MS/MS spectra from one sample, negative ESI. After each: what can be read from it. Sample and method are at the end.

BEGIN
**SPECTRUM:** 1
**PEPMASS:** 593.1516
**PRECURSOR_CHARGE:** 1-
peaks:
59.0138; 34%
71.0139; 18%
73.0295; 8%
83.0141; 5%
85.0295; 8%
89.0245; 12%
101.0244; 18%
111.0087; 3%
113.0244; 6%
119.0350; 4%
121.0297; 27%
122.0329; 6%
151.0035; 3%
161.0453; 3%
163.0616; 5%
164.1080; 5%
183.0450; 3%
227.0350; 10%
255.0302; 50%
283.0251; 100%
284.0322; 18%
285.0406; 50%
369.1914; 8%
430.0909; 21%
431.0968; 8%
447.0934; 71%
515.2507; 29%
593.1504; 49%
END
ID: Formula C27H30O15, ion [M-H]-. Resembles Kaempferol-3-O-glucoside-7-O-rhamnoside (OC1C(C)OC(Oc2cc(O)c3c(=O)c(OC4OC(CO)C(O)C(O)C4O)c(-c4ccc(O)cc4)oc3c2)C(O)C1O) but not peak for peak; possibly an isomer. (Phenylpropanoids and polyketides / Flavonoids). CE 27.5.
Assigned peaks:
- 227.0350: C13H7O4-
- 284.0322: C15H8O6-•
- 285.0406: C15H9O6-
- 430.0909: C21H18O10-•
- 447.0934: C21H19O11-
- 593.1504: precursor

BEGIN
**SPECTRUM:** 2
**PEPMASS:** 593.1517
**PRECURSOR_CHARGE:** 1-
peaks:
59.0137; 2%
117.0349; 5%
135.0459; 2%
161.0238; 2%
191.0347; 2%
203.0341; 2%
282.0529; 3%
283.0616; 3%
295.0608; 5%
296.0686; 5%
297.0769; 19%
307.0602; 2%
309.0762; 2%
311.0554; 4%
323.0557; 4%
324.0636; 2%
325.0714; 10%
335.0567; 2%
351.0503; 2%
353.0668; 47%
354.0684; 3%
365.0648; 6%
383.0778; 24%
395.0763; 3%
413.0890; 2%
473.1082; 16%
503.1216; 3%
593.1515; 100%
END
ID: Neutral formula C27H30O15 ([M-H]-); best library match Vicenin 2, SMILES O=c1cc(-c2ccc(O)cc2)oc2c(C3OC(CO)C(O)C(O)C3O)c(O)c(C3OC(CO)C(O)C(O)C3O)c(O)c12. CE 27.5.
Assigned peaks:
- 117.0349: C8H5O-
- 135.0459: C8H7O2-
- 161.0238: C9H5O3-
- 191.0347: C10H7O4-
- 283.0616: C16H11O5-
- 295.0608: C17H11O5-
- 296.0686: C17H12O5-•
- 297.0769: C17H13O5-
- 307.0602: C18H11O5-
- 309.0762: C18H13O5-
- 311.0554: C17H11O6-
- 323.0557: C18H11O6-
- 325.0714: C18H13O6-
- 335.0567: C19H11O6-
- 353.0668: C19H13O7-
- 383.0778: C20H15O8-
- 395.0763: C21H15O8-
- 413.0890: C21H17O9-
- 473.1082: C23H21O11-
- 503.1216: C24H23O12- (loss of C3H6O3)
- 593.1515: precursor

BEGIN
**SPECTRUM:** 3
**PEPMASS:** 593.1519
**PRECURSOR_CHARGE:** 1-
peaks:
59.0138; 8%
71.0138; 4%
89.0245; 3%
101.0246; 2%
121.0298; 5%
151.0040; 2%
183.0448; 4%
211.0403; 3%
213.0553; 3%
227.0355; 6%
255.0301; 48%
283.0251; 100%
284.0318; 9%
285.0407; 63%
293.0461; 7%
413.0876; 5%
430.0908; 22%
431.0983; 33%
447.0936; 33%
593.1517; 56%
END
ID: Kaempferol-3-O-glucoside-7-O-rhamnoside, C27H30O15, [M-H]-, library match (level 2). SMILES CC1OC(Oc2cc(O)c3c(=O)c(OC4OC(CO)C(O)C(O)C4O)c(-c4ccc(O)cc4)oc3c2)C(O)C(O)C1O Regioisomers cannot be ruled out by MS2. CE 27.5.
Assigned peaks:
- 213.0553: C13H9O3-
- 227.0355: C13H7O4-
- 285.0407: C15H9O6-
- 430.0908: C21H18O10-•
- 431.0983: C21H19O10-
- 447.0936: C21H19O11-
- 593.1517: precursor

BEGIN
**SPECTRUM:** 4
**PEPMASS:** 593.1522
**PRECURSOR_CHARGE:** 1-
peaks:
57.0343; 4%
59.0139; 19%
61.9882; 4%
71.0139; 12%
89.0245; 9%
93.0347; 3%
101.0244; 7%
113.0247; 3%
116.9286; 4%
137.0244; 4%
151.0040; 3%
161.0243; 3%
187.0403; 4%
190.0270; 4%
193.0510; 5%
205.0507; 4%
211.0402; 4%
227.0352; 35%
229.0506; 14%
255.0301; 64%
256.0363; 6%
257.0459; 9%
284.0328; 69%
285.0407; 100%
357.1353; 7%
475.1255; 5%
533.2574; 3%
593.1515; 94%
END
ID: Formula C27H30O15, ion [M-H]-. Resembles kaempferol-3-O-rutinoside (CC1OC(OCC2OC(Oc3c(-c4ccc(O)cc4)oc4cc(O)cc(O)c4c3=O)C(O)C(O)C2O)C(O)C(O)C1O) but not peak for peak; possibly an isomer. Alternative with the same formula: Kaempferol-3-O-glucoside-3''-rhamnoside (CC1OC(OC2C(O)C(CO)OC(Oc3c(-c4ccc(O)cc4)oc4cc(O)cc(O)c4c3=O)C2O)C(O)C(O)C1O). (Phenylpropanoids and polyketides > Flavonoids). CE 27.5.
Assigned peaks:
- 187.0403: C11H7O3-
- 211.0402: C13H7O3-
- 227.0352: C13H7O4-
- 229.0506: C13H9O4-
- 257.0459: C14H9O5-
- 284.0328: C15H8O6-•
- 285.0407: C15H9O6-
- 593.1515: precursor

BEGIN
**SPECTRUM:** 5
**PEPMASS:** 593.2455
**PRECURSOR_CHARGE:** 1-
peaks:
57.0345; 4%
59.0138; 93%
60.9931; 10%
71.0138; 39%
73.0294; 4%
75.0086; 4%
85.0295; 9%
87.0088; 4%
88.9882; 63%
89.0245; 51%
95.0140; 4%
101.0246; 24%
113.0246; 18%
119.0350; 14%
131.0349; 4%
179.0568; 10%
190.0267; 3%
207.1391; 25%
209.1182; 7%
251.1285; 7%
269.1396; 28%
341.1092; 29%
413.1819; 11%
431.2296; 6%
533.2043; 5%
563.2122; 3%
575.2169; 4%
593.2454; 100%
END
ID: Composition C26H41O15-; not identified further. CE 27.5.
Assigned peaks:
- 59.0138: C2H3O2-
- 60.9931: CHO3-
- 71.0138: C3H3O2-
- 73.0294: C3H5O2-
- 75.0086: C2H3O3-
- 85.0295: C4H5O2-
- 88.9882: C2HO4-
- 89.0245: C3H5O3-
- 95.0140: C5H3O2-
- 101.0246: C4H5O3-
- 113.0246: C5H5O3-
- 119.0350: C4H7O4-
- 131.0349: C5H7O4-
- 179.0568: C6H11O6-
- 207.1391: C13H19O2-
- 209.1182: C12H17O3-
- 251.1285: C14H19O4-
- 269.1396: C14H21O5-
- 341.1092: C12H21O11-
- 413.1819: C20H29O9-
- 431.2296: C21H35O9-
- 593.2454: precursor

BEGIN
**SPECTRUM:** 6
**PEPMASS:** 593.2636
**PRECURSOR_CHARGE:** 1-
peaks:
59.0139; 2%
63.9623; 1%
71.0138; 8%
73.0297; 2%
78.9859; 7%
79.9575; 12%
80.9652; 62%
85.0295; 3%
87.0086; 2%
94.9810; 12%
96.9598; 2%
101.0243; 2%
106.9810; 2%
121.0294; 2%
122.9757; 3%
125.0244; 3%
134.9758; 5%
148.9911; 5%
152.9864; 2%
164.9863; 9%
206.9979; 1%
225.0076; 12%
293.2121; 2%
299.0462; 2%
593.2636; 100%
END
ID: Ion C27H45O12S-, likely [M-H]- of C27H46O12S; structure open. CE 27.5.
Assigned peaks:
- 71.0138: C3H3O2-
- 78.9859: CH3O2S-
- 80.9652: HO3S-
- 85.0295: C4H5O2-
- 94.9810: CH3O3S-
- 122.9757: C2H3O4S-
- 125.0244: C6H5O3-
- 134.9758: C3H3O4S-
- 148.9911: C4H5O4S-
- 164.9863: C4H5O5S-
- 225.0076: C6H9O7S-
- 293.2121: C18H29O3-
- 593.2636: precursor

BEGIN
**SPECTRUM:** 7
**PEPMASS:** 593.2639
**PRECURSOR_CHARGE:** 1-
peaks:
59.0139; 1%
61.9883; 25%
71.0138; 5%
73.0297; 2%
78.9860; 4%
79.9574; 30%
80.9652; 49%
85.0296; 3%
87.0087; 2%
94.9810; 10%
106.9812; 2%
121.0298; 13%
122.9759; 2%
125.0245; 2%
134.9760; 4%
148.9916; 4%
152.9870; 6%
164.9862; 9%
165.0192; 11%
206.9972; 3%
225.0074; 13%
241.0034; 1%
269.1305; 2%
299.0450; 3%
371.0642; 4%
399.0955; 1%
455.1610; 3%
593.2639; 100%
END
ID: Composition C27H45O12S-; not identified further. CE 27.5.
Assigned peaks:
- 71.0138: C3H3O2-
- 73.0297: C3H5O2-
- 78.9860: CH3O2S-
- 80.9652: HO3S-
- 85.0296: C4H5O2-
- 94.9810: CH3O3S-
- 106.9812: C2H3O3S-
- 121.0298: C7H5O2-
- 125.0245: C6H5O3-
- 134.9760: C3H3O4S-
- 148.9916: C4H5O4S-
- 152.9870: C3H5O5S-
- 164.9862: C4H5O5S-
- 165.0192: C8H5O4-
- 206.9972: C6H7O6S-
- 225.0074: C6H9O7S-
- 299.0450: C9H15O9S-
- 371.0642: C12H19O11S-
- 455.1610: C18H31O11S-
- 593.2639: precursor

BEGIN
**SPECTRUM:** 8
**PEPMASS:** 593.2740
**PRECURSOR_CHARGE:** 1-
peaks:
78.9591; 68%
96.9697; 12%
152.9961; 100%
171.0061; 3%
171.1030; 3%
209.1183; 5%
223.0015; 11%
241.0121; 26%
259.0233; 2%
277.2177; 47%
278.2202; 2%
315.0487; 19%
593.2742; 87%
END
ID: LPI 18:3, C27H47O12P, [M-H]-; lysophosphatidylinositol by its class-specific fragments. Double-bond position and branching are not determined. CE 27.5.
Assigned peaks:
- 78.9591: O3P-
- 96.9697: H2O4P-
- 152.9961: C3H6O5P-
- 209.1183: C12H17O3-
- 223.0015: C6H8O7P-
- 241.0121: C6H10O8P-
- 277.2177: C18H29O2-
- 315.0487: C9H16O10P-
- 593.2742: precursor

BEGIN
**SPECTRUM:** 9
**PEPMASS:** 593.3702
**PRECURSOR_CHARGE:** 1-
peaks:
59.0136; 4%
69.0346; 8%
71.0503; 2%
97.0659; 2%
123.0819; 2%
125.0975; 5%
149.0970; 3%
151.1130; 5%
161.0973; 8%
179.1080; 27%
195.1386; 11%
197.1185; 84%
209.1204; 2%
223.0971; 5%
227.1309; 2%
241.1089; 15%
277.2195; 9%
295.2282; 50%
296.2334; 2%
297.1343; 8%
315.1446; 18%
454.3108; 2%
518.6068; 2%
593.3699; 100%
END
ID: Composition C33H53O9-; not identified further. CE 27.5.
Assigned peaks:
- 59.0136: C2H3O2-
- 69.0346: C4H5O-
- 125.0975: C8H13O-
- 151.1130: C10H15O-
- 161.0973: C11H13O-
- 179.1080: C11H15O2-
- 195.1386: C12H19O2-
- 197.1185: C11H17O3-
- 223.0971: C12H15O4-
- 241.1089: C12H17O5-
- 295.2282: C18H31O3-
- 297.1343: C15H21O6-
- 315.1446: C15H23O7-
- 593.3699: precursor

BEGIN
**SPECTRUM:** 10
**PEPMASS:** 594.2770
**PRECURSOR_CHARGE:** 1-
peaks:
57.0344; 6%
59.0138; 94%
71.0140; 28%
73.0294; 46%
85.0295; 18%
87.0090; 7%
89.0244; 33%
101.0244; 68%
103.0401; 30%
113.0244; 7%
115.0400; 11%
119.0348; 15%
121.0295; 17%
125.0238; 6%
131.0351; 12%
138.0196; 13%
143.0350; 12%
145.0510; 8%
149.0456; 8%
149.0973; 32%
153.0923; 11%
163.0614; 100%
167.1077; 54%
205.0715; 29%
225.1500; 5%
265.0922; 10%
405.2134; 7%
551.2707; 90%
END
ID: Level 4: C26H44NO14-. CE 27.5.
Assigned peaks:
- 57.0344: C3H5O-
- 59.0138: C2H3O2-
- 71.0140: C3H3O2-
- 73.0294: C3H5O2-
- 85.0295: C4H5O2-
- 87.0090: C3H3O3-
- 89.0244: C3H5O3-
- 101.0244: C4H5O3-
- 103.0401: C4H7O3-
- 113.0244: C5H5O3-
- 115.0400: C5H7O3-
- 119.0348: C4H7O4-
- 121.0295: C7H5O2-
- 125.0238: C6H5O3-
- 131.0351: C5H7O4-
- 138.0196: C6H4NO3-
- 143.0350: C6H7O4-
- 145.0510: C6H9O4-
- 149.0456: C5H9O5-
- 149.0973: C10H13O-
- 153.0923: C9H13O2-
- 163.0614: C6H11O5-
- 167.1077: C10H15O2-
- 205.0715: C8H13O6-
- 225.1500: C13H21O3-
- 265.0922: C10H17O8-
- 405.2134: C19H33O9-
- 551.2707: C25H43O13- (loss of HNCO)

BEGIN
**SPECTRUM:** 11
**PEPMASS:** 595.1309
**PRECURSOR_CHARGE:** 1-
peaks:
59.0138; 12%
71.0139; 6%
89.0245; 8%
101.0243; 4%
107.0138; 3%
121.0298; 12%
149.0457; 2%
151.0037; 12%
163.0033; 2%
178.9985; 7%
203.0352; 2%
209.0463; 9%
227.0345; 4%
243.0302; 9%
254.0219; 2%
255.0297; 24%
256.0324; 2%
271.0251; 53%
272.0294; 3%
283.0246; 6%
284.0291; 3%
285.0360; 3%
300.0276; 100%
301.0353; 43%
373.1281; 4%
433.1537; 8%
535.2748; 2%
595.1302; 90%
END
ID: Ion C26H27O16-, likely [M-H]- of C26H28O16; structure open. Likely class: Flavonoids. CE 27.5.
Assigned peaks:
- 59.0138: C2H3O2-
- 71.0139: C3H3O2-
- 89.0245: C3H5O3-
- 121.0298: C7H5O2-
- 209.0463: C10H9O5-
- 243.0302: C13H7O5-
- 300.0276: C15H8O7-•
- 301.0353: C15H9O7-
- 373.1281: C20H21O7-
- 595.1302: precursor
Ranked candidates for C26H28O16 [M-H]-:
- Quercetin 3-sambubioside, O=c1c(OC2OC(CO)C(O)C(O)C2OC2OCC(O)C(O)C2O)c(-c2ccc(O)c(O)c2)oc2cc(O)cc(O)c12, p=0.20
- O=c1c(OC2OC(CO)C(O)C(O)C2OC2OC(CO)C(O)C2O)c(-c2ccc(O)c(O)c2)oc2cc(O)cc(O)c12, p=0.10
- O=c1c(OC2OC(CO)C(O)C2OC2OC(CO)C(O)C(O)C2O)c(-c2ccc(O)c(O)c2)oc2cc(O)cc(O)c12, p=0.04
- other, p=0.66

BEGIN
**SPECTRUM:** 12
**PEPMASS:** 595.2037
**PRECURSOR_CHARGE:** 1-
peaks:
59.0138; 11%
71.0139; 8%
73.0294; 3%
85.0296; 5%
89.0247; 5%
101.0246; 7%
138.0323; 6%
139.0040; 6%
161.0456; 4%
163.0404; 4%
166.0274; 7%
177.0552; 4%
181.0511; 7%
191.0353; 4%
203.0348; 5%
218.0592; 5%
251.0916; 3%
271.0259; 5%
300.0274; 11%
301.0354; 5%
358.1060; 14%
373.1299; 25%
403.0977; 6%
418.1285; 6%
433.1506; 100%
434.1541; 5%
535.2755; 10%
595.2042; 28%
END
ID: Ion C28H35O14-, likely [M-H]- of C28H36O14; structure open. CE 27.5.
Assigned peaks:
- 59.0138: C2H3O2-
- 71.0139: C3H3O2-
- 85.0296: C4H5O2-
- 89.0247: C3H5O3-
- 101.0246: C4H5O3-
- 163.0404: C9H7O3-
- 177.0552: C10H9O3-
- 181.0511: C9H9O4-
- 203.0348: C11H7O4-
- 300.0274: C15H8O7-•
- 301.0354: C15H9O7-
- 358.1060: C19H18O7-•
- 373.1299: C20H21O7-
- 433.1506: C22H25O9-
- 595.2042: precursor
Ranked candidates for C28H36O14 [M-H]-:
- COc1cc(C2OC(OC3OC(CO)C(O)C(O)C3O)C3C(c4cc(OC)c(O)c(OC)c4)OCC23)cc(OC)c1O (in silico), p=0.06
- COc1cc(C(=O)C2COC(c3cc(OC)c(O)c(OC)c3)C2COC2OC(CO)C(O)C(O)C2O)cc(OC)c1O, p=0.05
- other, p=0.89

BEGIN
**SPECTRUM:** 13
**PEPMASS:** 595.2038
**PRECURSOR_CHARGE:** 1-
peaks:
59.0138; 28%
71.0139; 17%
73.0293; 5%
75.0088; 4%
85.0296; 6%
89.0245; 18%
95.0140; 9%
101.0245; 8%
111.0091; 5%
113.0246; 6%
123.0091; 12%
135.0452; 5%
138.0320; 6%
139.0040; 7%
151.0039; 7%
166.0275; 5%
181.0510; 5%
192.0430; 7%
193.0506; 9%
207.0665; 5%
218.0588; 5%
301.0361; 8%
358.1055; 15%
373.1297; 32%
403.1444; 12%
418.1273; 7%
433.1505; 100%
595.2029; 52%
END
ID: Ion C28H35O14-, likely [M-H]- of C28H36O14; structure open. CE 27.5.
Assigned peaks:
- 59.0138: C2H3O2-
- 71.0139: C3H3O2-
- 73.0293: C3H5O2-
- 75.0088: C2H3O3-
- 85.0296: C4H5O2-
- 89.0245: C3H5O3-
- 95.0140: C5H3O2-
- 101.0245: C4H5O3-
- 111.0091: C5H3O3-
- 113.0246: C5H5O3-
- 135.0452: C8H7O2-
- 181.0510: C9H9O4-
- 193.0506: C10H9O4-
- 207.0665: C11H11O4-
- 301.0361: C15H9O7-
- 358.1055: C19H18O7-•
- 373.1297: C20H21O7-
- 403.1444: C14H27O13-
- 433.1505: C22H25O9-
- 595.2029: precursor
Ranked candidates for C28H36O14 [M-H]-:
- COc1cc(C2OC(OC3OC(CO)C(O)C(O)C3O)C3C(c4cc(OC)c(O)c(OC)c4)OCC23)cc(OC)c1O (in silico), p=0.06
- COc1cc(C(=O)C2COC(c3cc(OC)c(O)c(OC)c3)C2COC2OC(CO)C(O)C(O)C2O)cc(OC)c1O, p=0.05
- other, p=0.89

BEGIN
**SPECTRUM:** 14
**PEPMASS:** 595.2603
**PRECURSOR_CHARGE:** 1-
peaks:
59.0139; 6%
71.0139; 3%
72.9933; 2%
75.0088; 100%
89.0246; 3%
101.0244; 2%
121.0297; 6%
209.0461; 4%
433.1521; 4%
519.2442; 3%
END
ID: The ion is best explained as C26H43O15-. CE 27.5.
Assigned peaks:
- 59.0139: C2H3O2-
- 75.0088: C2H3O3-
- 121.0297: C7H5O2-
- 209.0461: C10H9O5-

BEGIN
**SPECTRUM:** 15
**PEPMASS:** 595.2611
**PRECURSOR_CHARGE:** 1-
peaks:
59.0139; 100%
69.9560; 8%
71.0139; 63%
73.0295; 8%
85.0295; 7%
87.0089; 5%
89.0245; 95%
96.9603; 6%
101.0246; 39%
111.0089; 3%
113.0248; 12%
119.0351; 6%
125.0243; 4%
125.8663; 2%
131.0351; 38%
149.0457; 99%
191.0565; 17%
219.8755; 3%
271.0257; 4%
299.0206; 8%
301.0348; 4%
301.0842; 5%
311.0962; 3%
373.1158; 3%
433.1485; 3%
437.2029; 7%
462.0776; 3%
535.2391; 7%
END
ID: Composition C26H43O15-; not identified further. CE 27.5.
Assigned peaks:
- 59.0139: C2H3O2-
- 71.0139: C3H3O2-
- 73.0295: C3H5O2-
- 85.0295: C4H5O2-
- 87.0089: C3H3O3-
- 89.0245: C3H5O3-
- 101.0246: C4H5O3-
- 113.0248: C5H5O3-
- 119.0351: C4H7O4-
- 131.0351: C5H7O4-
- 149.0457: C5H9O5-
- 191.0565: C7H11O6-
- 437.2029: C19H33O11-
- 535.2391: C24H39O13- (loss of C2H4O2)

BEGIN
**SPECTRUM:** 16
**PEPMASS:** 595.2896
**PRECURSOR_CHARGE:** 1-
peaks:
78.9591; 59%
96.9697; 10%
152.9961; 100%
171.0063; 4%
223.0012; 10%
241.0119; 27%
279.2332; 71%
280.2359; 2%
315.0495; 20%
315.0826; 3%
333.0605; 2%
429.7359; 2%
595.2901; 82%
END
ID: LPI 18:2, C27H49O12P, [M-H]-; lysophosphatidylinositol by its class-specific fragments. The chain is known only by its carbons and double bonds. CE 27.5.
Assigned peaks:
- 78.9591: O3P-
- 96.9697: H2O4P-
- 152.9961: C3H6O5P-
- 171.0063: C3H8O6P-
- 223.0012: C6H8O7P-
- 241.0119: C6H10O8P-
- 279.2332: C18H31O2-
- 315.0495: C9H16O10P-
- 595.2901: precursor

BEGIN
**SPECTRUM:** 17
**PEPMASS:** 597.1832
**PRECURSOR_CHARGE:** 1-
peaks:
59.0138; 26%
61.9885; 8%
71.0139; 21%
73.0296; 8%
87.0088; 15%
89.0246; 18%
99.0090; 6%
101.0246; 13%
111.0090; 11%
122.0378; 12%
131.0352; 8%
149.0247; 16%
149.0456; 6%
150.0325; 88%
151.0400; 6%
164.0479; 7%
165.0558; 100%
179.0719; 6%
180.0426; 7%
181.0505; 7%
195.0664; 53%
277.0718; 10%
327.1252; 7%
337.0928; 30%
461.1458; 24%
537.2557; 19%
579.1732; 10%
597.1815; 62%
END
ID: Composition C27H33O15-; not identified further. CE 27.5.
Assigned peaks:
- 59.0138: C2H3O2-
- 71.0139: C3H3O2-
- 73.0296: C3H5O2-
- 87.0088: C3H3O3-
- 89.0246: C3H5O3-
- 99.0090: C4H3O3-
- 101.0246: C4H5O3-
- 111.0090: C5H3O3-
- 122.0378: C7H6O2-•
- 131.0352: C5H7O4-
- 149.0247: C8H5O3-
- 149.0456: C5H9O5-
- 150.0325: C8H6O3-•
- 151.0400: C8H7O3-
- 165.0558: C9H9O3-
- 179.0719: C10H11O3-
- 181.0505: C9H9O4-
- 195.0664: C10H11O4-
- 277.0718: C14H13O6-
- 327.1252: C19H19O5-
- 337.0928: C16H17O8-
- 461.1458: C23H25O10-
- 579.1732: C27H31O14- (loss of H2O)
- 597.1815: precursor

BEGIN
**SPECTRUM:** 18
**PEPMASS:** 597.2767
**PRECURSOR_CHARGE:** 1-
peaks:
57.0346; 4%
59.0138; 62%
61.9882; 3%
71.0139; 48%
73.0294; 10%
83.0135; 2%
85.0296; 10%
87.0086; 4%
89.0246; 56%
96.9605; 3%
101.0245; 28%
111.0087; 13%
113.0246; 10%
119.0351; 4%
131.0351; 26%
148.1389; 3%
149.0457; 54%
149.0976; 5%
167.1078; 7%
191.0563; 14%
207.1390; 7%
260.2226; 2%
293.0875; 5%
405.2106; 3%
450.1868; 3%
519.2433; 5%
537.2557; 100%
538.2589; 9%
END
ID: Composition C26H45O15-; not identified further. CE 27.5.
Assigned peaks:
- 59.0138: C2H3O2-
- 71.0139: C3H3O2-
- 73.0294: C3H5O2-
- 85.0296: C4H5O2-
- 89.0246: C3H5O3-
- 101.0245: C4H5O3-
- 111.0087: C5H3O3-
- 113.0246: C5H5O3-
- 119.0351: C4H7O4-
- 131.0351: C5H7O4-
- 149.0457: C5H9O5-
- 149.0976: C10H13O-
- 167.1078: C10H15O2-
- 191.0563: C7H11O6-
- 207.1390: C13H19O2-
- 293.0875: C11H17O9-
- 519.2433: C24H39O12- (loss of C2H6O3)
- 537.2557: C24H41O13- (loss of C2H4O2)

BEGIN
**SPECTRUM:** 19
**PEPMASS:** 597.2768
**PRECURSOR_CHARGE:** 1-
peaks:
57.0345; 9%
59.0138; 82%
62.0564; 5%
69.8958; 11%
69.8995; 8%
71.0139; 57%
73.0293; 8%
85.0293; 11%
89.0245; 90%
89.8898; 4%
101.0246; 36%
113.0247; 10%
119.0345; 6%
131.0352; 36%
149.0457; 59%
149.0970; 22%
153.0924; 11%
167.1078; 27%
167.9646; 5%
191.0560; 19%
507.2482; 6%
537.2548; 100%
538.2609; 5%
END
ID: Composition C26H45O15-; not identified further. CE 27.5.
Assigned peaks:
- 57.0345: C3H5O-
- 59.0138: C2H3O2-
- 71.0139: C3H3O2-
- 73.0293: C3H5O2-
- 85.0293: C4H5O2-
- 89.0245: C3H5O3-
- 101.0246: C4H5O3-
- 113.0247: C5H5O3-
- 119.0345: C4H7O4-
- 131.0352: C5H7O4-
- 149.0457: C5H9O5-
- 149.0970: C10H13O-
- 153.0924: C9H13O2-
- 167.1078: C10H15O2-
- 191.0560: C7H11O6-
- 537.2548: C24H41O13- (loss of C2H4O2)

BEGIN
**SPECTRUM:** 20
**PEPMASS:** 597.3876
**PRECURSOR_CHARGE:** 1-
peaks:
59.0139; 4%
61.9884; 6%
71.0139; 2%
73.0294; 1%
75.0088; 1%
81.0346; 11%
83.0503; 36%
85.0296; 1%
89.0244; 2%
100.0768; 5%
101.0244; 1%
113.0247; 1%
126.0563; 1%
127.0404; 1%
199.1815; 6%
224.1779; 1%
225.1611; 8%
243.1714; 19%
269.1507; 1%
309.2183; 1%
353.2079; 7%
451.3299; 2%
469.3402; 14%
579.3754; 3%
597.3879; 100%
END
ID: Composition C30H53N4O8-; not identified further. Likely class: Fatty Acyls. CE 27.5.
Assigned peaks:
- 59.0139: C2H3O2-
- 71.0139: C3H3O2-
- 81.0346: C5H5O-
- 83.0503: C5H7O-
- 89.0244: C3H5O3-
- 100.0768: C5H10NO-
- 199.1815: C11H23N2O-
- 225.1611: C12H21N2O2-
- 243.1714: C12H23N2O3-
- 269.1507: C13H21N2O4-
- 353.2079: C18H29N2O5-
- 451.3299: C24H43N4O4-
- 469.3402: C24H45N4O5-
- 579.3754: C30H51N4O7- (loss of H2O)
- 597.3879: precursor

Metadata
Study organism: Aconitum carmichaelii
Instrument: Q Exactive
Title: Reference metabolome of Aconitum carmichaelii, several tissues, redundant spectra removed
